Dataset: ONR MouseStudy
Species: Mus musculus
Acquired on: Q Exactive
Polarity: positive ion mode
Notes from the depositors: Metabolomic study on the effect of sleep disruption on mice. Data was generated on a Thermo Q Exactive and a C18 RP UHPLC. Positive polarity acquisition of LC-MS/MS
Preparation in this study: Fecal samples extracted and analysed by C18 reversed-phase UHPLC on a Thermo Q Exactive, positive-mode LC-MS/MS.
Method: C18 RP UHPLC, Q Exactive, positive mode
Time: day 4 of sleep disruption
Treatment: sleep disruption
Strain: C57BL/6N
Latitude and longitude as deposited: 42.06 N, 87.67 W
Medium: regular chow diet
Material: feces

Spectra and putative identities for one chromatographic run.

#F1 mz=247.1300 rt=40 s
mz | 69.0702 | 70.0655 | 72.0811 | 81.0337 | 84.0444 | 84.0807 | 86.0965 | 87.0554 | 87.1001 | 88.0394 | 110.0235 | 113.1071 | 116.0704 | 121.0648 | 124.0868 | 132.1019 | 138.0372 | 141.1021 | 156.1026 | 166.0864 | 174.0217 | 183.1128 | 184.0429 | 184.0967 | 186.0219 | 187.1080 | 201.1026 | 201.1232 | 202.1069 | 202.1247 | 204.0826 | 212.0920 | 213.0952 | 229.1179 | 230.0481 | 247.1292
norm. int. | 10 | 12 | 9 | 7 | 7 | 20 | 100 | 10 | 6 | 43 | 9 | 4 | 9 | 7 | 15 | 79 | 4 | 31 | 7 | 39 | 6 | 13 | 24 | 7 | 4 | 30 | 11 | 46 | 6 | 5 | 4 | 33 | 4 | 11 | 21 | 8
assignment | C5H9+ loss of C5H10N2O5 | C4H8N+ loss of C6H11NO5 | C4H10N+ loss of C6H9NO5 | - | C4H6NO+ loss of C6H13NO4 | C5H10N+ loss of C5H9NO5 | C5H12N+ loss of C5H7NO5 | C3H7N2O+ loss of C7H12O4 | - | C3H6NO2+ loss of C7H13NO3 | C5H4NO2+ loss of C5H15NO3 | C6H13N2+ loss of C4H6O5 | C5H10NO2+ loss of C5H9NO3 | - | - | C6H14NO2+ loss of C4H5NO3 | - | C7H13N2O+ loss of C3H6O4 | C8H14NO2+ loss of C2H5NO3 | C9H12NO2+ loss of CH7NO3 | - | C9H15N2O2+ loss of CH2O2 + H2O | - | C9H14NO3+ loss of CH5NO2 | - | C8H15N2O3+ loss of C2H4O2 | - | C9H17N2O3+ loss of CH2O2 | - | - | - | C10H14NO4+ loss of H2O + NH3 | - | C10H17N2O4+ loss of H2O | - | precursor
ID: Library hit: aspartylleucine; C10H18N2O5; [M+H]+; CC(C)CC(NC(=O)C(N)CC(=O)O)C(=O)O. No standard was run, so an isomer is possible.

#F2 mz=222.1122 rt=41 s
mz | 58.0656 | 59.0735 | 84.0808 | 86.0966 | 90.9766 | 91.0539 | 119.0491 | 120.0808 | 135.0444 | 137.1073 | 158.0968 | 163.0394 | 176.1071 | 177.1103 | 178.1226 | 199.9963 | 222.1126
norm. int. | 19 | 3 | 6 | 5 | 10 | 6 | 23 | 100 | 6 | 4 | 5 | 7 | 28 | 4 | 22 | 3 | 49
assignment | C3H8N+ loss of C9H8O3 | - | C5H10N+ loss of C7H6O3 | C5H12N+ loss of C7H4O3 | - | C7H7+ loss of C5H9NO3 | C8H7O+ loss of C4H9NO2 | C8H10N+ loss of C4H6O3 | C8H7O2+ loss of C4H9NO | - | C11H12N+ loss of CH2O2 + H2O | C9H7O3+ loss of C3H9N | C11H14NO+ loss of CH2O2 | - | C11H16NO+ loss of CO2 | - | precursor
ID: The ion is C12H16NO3+.

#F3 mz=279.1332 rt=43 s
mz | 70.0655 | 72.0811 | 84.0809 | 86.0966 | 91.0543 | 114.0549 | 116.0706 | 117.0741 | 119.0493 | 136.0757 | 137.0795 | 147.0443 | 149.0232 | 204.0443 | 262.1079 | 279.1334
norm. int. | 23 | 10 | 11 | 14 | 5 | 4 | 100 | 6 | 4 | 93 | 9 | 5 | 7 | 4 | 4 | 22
assignment | C4H8N+ pyrrolinium (proline/pyrrolidine immonium) | C4H10N+ | C5H10N+ loss of C9H9NO4 | C5H12N+ loss of C9H7NO4 | C7H7+ benzyl/tropylium | C5H8NO2+ (piece *N1CCCC1C(=O)O) | C5H10NO2+ (piece *N1CCCC1C(=O)O) | - | C8H7O+ loss of C6H12N2O3 | C8H10NO+ tyrosine immonium | - | C9H7O2+ loss of C5H12N2O2 | C8H5O3+ loss of C6H14N2O | - | C14H16NO4+ loss of NH3 | precursor
ID: C14H18N2O4, seen as [M+H]+. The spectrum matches tyrosyl-proline, NC(Cc1ccc(O)cc1)C(=O)N1CCCC1C(=O)O (MSI level 2).

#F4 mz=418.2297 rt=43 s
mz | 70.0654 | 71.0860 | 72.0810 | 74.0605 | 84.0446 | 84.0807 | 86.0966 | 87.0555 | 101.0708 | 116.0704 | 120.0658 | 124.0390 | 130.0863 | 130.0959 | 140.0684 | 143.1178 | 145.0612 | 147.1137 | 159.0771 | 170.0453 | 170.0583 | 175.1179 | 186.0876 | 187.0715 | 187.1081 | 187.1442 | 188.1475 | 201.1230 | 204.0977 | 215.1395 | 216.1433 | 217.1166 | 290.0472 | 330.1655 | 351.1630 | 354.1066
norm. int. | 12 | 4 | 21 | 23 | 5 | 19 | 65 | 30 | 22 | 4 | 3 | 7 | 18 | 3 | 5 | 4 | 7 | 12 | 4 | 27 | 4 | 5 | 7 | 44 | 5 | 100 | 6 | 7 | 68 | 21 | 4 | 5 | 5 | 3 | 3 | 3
assignment | C4H8N+ | - | C4H10N+ | C3H8NO+ | C4H6NO+ | C5H10N+ | C5H12N+ | C3H7N2O+ | C4H9N2O+ | - | - | C6H6NO2+ | C6H12NO2+ | - | - | - | C5H9N2O3+ | C6H15N2O2+ | C6H11N2O3+ | - | - | C6H15N4O2+ | C7H12N3O3+ | C7H11N2O4+ | C8H15N2O3+ | C9H19N2O2+ | - | C9H17N2O3+ | C7H14N3O4+ | C10H19N2O3+ | - | - | - | - | - | -
ID: Likely formula C17H31N5O7 ([M+H]+, ion C17H32N5O7+).
Chance of each structure for C17H31N5O7 [M+H]+: CC(C)CC(NC(=O)C(N)C(C)O)C(=O)NC(CC(N)=O)C(=O)NC(C)C(=O)O (in silico), p=0.10; CCC(C)C(NC(=O)C(N)C(C)O)C(=O)NC(CC(N)=O)C(=O)NC(C)C(=O)O (in silico), p=0.04; none of these, p=0.86

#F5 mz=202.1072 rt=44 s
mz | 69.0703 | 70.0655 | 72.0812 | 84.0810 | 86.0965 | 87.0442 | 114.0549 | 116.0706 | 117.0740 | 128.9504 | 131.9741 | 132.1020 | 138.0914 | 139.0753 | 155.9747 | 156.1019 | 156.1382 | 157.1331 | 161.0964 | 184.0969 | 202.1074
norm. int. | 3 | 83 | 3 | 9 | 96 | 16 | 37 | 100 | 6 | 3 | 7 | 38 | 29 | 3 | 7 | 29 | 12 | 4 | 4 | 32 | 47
assignment | - | C4H8N+ loss of C5H8O4 | - | C5H10N+ loss of C4H6O4 | C5H12N+ loss of C4H4O4 | C4H7O2+ loss of C5H9NO2 | C5H8NO2+ loss of C4H8O2 | C5H10NO2+ loss of C4H6O2 | - | - | - | C6H14NO2+ loss of C3H2O2 | C8H12NO+ loss of CH2O2 + H2O | - | - | C8H14NO2+ loss of CH2O2 | - | - | - | C9H14NO3+ loss of H2O | precursor
ID: Likely formula C9H15NO4 ([M+H]+, ion C9H16NO4+).
Chance of each structure for C9H15NO4 [M+H]+: 3-hydroxybutyroyl proline, CC(O)CC(=O)N1CCCC1C(=O)O (in silico), p=0.06; CC(CO)C(=O)N1CCCC1C(=O)O, p=0.05; 1-(4-hydroxybutanoyl)pyrrolidine-2-carboxylic acid, O=C(O)C1CCCN1C(=O)CCCO, p=0.04; none of these, p=0.85

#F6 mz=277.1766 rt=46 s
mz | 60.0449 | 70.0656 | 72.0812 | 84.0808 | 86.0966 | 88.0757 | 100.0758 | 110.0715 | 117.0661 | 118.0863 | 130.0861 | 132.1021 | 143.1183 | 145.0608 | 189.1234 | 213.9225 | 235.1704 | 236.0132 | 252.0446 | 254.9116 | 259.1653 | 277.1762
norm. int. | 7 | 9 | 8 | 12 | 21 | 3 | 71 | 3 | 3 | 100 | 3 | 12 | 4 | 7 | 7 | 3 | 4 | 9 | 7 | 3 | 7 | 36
assignment | C2H6NO+ | C4H8N+ | C4H10N+ | C5H10N+ loss of C7H15NO5 | C5H12N+ loss of C7H13NO5 | - | C5H10NO+ loss of C7H15NO4 | - | - | C5H12NO2+ loss of C7H13NO3 | - | C6H14NO2+ loss of C6H11NO3 | - | C5H9N2O3+ loss of C7H16O2 | C8H17N2O3+ loss of C4H8O2 | - | - | - | - | - | C12H23N2O4+ loss of H2O | precursor
ID: Likely formula C12H24N2O5 ([M+H]+, ion C12H25N2O5+).

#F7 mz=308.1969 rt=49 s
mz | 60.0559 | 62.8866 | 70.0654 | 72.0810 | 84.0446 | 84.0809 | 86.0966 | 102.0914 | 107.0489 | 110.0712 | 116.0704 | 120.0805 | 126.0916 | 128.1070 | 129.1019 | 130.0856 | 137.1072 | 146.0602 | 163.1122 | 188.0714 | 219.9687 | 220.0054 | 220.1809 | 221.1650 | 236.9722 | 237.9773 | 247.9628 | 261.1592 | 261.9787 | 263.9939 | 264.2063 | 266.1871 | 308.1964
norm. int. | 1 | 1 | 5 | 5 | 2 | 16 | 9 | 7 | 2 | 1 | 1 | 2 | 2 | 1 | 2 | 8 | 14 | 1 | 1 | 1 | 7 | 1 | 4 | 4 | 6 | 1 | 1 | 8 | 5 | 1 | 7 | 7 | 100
assignment | - | - | C4H8N+ | C4H10N+ | C4H6NO+ | C5H10N+ | C5H12N+ | C5H12NO+ | C7H7O+ | C5H8N3+ loss of C11H18O3 | C5H10NO2+ loss of C11H16N2O | C8H10N+ loss of C8H16N2O3 | C7H12NO+ loss of C9H14N2O2 | C7H14NO+ loss of C9H12N2O2 | C6H13N2O+ loss of C10H13NO2 | C6H12NO2+ loss of C10H14N2O | C8H13N2+ loss of C8H13NO3 | C9H8NO+ loss of C7H18N2O2 | C11H15O+ loss of C5H11N3O2 | - | - | - | C13H22N3+ loss of C3H4O3 | C13H21N2O+ loss of C3H5NO2 | - | - | - | C15H21N2O2+ loss of CH5NO | - | - | C15H26N3O+ loss of CO2 | C14H24N3O2+ loss of C2H2O | precursor
ID: The ion is C16H26N3O3+.

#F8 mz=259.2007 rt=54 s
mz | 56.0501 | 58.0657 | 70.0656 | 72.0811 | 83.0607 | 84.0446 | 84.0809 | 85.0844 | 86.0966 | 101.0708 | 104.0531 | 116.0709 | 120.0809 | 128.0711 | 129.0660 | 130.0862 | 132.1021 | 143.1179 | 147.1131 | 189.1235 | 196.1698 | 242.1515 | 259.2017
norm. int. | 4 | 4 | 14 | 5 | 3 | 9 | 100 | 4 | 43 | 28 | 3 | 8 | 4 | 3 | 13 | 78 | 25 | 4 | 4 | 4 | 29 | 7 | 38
assignment | C3H6N+ | - | C4H8N+ loss of C9H19NO3 | C4H10N+ loss of C9H17NO3 | - | C4H6NO+ loss of C9H21NO2 | C5H10N+ loss of C8H17NO3 | - | C5H12N+ loss of C8H15NO3 | C4H9N2O+ loss of C9H18O2 | - | C5H10NO2+ loss of C8H17NO | - | - | C5H9N2O2+ loss of C8H18O | C6H12NO2+ loss of C7H15NO | C6H14NO2+ loss of C7H13NO | - | - | - | C12H22NO+ loss of CH5NO2 | - | precursor
ID: Likely formula C13H26N2O3 ([M+H]+, ion C13H27N2O3+).
